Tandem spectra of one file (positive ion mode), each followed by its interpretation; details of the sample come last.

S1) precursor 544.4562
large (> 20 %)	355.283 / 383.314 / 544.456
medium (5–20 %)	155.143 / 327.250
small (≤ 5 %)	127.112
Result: Likely formula C31H58O6 ([M+NH4]+, ion C31H62NO6+). Likely class: Glycerolipids. Eluted at 331 s.
Fragment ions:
- 155.143: C10H19O+
- 355.283: C21H39O4+
- 383.314: C23H43O4+
- 544.456: C31H62NO6+ (precursor)

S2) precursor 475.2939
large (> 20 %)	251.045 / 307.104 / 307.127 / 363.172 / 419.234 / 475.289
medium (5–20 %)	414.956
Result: Not annotated. Eluted at 345 s.

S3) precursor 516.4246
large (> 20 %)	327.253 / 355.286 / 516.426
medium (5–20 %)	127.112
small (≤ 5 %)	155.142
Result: Likely formula C29H54O6 ([M+NH4]+, ion C29H58NO6+). Likely class: Glycerolipids. Eluted at 366 s.
Fragment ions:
- 127.112: C8H15O+
- 327.253: C19H35O4+
- 355.286: C21H39O4+
- 516.426: C29H58NO6+ (precursor)

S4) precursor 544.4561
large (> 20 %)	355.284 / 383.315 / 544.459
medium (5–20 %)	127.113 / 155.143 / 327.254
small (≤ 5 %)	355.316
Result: Likely formula C31H58O6 ([M+NH4]+, ion C31H62NO6+). Likely class: Glycerolipids. Eluted at 369 s.
Fragment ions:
- 127.113: C8H15O+
- 155.143: C10H19O+
- 327.254: C19H35O4+
- 355.284: C21H39O4+
- 383.315: C23H43O4+
- 544.459: C31H62NO6+ (precursor)

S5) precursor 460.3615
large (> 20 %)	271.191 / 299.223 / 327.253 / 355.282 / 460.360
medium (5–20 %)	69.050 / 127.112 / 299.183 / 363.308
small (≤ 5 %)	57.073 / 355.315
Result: Likely formula C25H46O6 ([M+NH4]+, ion C25H50NO6+). Likely class: Glycerolipids. Eluted at 394 s.
Fragment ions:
- 127.112: C8H15O+
- 271.191: C15H27O4+
- 299.223: C17H31O4+
- 327.253: C19H35O4+
- 355.282: C21H39O4+
- 363.308: C20H43O5+ (loss of C5H7NO)
- 460.360: C25H50NO6+ (precursor)

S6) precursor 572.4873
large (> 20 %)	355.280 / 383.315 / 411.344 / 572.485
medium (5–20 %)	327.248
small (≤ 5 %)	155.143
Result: Lipid: TG 30:0 (C33H62O6, [M+NH4]+). Eluted at 395 s.
Fragment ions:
- 155.143: C10H19O+
- 383.315: C23H43O4+
- 411.344: C25H47O4+
- 572.485: C33H66NO6+ (precursor)

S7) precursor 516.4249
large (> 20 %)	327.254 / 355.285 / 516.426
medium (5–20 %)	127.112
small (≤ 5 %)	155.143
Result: Likely formula C29H54O6 ([M+NH4]+, ion C29H58NO6+). Likely class: Glycerolipids. Eluted at 425 s.
Fragment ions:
- 127.112: C8H15O+
- 327.254: C19H35O4+
- 355.285: C21H39O4+
- 516.426: C29H58NO6+ (precursor)

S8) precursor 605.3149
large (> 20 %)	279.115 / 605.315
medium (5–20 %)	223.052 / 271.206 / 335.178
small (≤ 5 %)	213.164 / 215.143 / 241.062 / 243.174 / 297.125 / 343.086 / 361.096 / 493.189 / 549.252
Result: [M+H]+ of C33H50O6P2. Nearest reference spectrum Bis (2,4-di-tert-butylphenyl) pentaerythritol diphosphite, CC(C)(C)c1ccc(OP2OCC3(CO2)COP(Oc2ccc(C(C)(C)C)cc2C(C)(C)C)OC3)c(C(C)(C)C)c1; the fit is partial, so an isomer is as likely. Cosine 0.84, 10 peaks. Eluted at 440 s.
Fragment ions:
- 213.164: C16H21+
- 215.143: C15H19O+
- 223.052: C11H12O3P+
- 243.174: C17H23O+
- 271.206: C19H27O+
- 605.315: C33H51O6P2+ (precursor)

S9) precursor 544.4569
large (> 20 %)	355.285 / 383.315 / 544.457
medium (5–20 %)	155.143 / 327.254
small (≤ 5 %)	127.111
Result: Likely formula C31H58O6 ([M+NH4]+, ion C31H62NO6+). Likely class: Glycerolipids. Eluted at 465 s.
Fragment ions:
- 127.111: C8H15O+
- 155.143: C10H19O+
- 327.254: C19H35O4+
- 355.285: C21H39O4+
- 383.315: C23H43O4+
- 544.457: C31H62NO6+ (precursor)

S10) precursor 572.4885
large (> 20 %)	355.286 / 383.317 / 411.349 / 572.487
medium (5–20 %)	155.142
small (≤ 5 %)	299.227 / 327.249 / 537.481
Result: [M+NH4]+ of TG 30:0, C33H62O6 (rule-based lipid annotation). Eluted at 465 s.
Fragment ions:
- 355.286: C21H39O4+
- 383.317: C23H43O4+
- 411.349: C25H47O4+
- 572.487: C33H66NO6+ (precursor)

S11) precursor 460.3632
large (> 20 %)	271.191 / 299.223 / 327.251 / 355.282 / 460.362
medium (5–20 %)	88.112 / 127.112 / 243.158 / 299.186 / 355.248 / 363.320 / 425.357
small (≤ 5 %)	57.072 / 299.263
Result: Likely formula C25H46O6 ([M+NH4]+, ion C25H50NO6+). Likely class: Glycerolipids. Eluted at 483 s.
Fragment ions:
- 127.112: C8H15O+
- 243.158: C13H23O4+
- 271.191: C15H27O4+
- 299.223: C17H31O4+
- 327.251: C19H35O4+
- 355.282: C21H39O4+
- 460.362: C25H50NO6+ (precursor)

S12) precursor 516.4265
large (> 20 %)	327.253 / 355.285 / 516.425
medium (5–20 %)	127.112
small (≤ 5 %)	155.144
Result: Likely formula C29H54O6 ([M+NH4]+, ion C29H58NO6+). Likely class: Glycerolipids. Eluted at 483 s.
Fragment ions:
- 127.112: C8H15O+
- 327.253: C19H35O4+
- 355.285: C21H39O4+
- 516.425: C29H58NO6+ (precursor)

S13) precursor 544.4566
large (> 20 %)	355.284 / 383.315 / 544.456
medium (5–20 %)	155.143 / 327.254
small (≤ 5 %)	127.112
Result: Likely formula C31H58O6 ([M+NH4]+, ion C31H62NO6+). Likely class: Glycerolipids. Eluted at 487 s.
Fragment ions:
- 155.143: C10H19O+
- 327.254: C19H35O4+
- 355.284: C21H39O4+
- 383.315: C23H43O4+
- 544.456: C31H62NO6+ (precursor)

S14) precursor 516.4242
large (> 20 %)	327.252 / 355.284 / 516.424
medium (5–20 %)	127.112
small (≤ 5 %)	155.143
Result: Likely formula C29H54O6 ([M+NH4]+, ion C29H58NO6+). Likely class: Glycerolipids. Eluted at 493 s.
Fragment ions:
- 127.112: C8H15O+
- 327.252: C19H35O4+
- 355.284: C21H39O4+
- 516.424: C29H58NO6+ (precursor)

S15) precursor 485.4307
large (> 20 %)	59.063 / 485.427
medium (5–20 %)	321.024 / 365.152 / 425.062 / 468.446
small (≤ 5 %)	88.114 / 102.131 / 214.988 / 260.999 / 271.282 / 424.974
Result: No confident match or formula. Eluted at 532 s.

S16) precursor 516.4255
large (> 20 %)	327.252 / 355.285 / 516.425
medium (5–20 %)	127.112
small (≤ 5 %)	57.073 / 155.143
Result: Likely formula C29H54O6 ([M+NH4]+, ion C29H58NO6+). Likely class: Glycerolipids. Eluted at 573 s.
Fragment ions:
- 127.112: C8H15O+
- 327.252: C19H35O4+
- 355.285: C21H39O4+
- 516.425: C29H58NO6+ (precursor)

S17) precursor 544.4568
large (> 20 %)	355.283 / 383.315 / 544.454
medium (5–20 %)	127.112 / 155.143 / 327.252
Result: Likely formula C31H58O6 ([M+NH4]+, ion C31H62NO6+). Likely class: Glycerolipids. Eluted at 573 s.
Fragment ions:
- 127.112: C8H15O+
- 155.143: C10H19O+
- 327.252: C19H35O4+
- 355.283: C21H39O4+
- 383.315: C23H43O4+
- 544.454: C31H62NO6+ (precursor)

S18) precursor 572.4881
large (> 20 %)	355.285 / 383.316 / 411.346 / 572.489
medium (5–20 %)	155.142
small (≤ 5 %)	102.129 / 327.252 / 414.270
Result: triacylglycerol; TG 30:0; C33H62O6; [M+NH4]+. Eluted at 579 s.
Fragment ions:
- 155.142: C10H19O+
- 327.252: C19H35O4+
- 355.285: C21H39O4+
- 383.316: C23H43O4+
- 411.346: C25H47O4+
- 572.489: C33H66NO6+ (precursor)

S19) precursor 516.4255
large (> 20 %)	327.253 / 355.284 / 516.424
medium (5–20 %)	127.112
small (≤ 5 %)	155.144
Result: Likely formula C29H54O6 ([M+NH4]+, ion C29H58NO6+). Likely class: Glycerolipids. Eluted at 590 s.
Fragment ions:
- 127.112: C8H15O+
- 155.144: C10H19O+
- 327.253: C19H35O4+
- 355.284: C21H39O4+
- 516.424: C29H58NO6+ (precursor)

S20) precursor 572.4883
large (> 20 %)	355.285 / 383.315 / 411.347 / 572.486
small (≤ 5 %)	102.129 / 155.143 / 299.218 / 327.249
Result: Level 3: TG 30:0 | C33H62O6 | [M+NH4]+. Eluted at 592 s.
Fragment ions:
- 102.129: C6H16N+
- 155.143: C10H19O+
- 355.285: C21H39O4+
- 383.315: C23H43O4+
- 411.347: C25H47O4+
- 572.486: C33H66NO6+ (precursor)

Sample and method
Sample origin: Homo sapiens
Material: vitreous body
Method: positive mode
Clinical group: retinal detachment
Project: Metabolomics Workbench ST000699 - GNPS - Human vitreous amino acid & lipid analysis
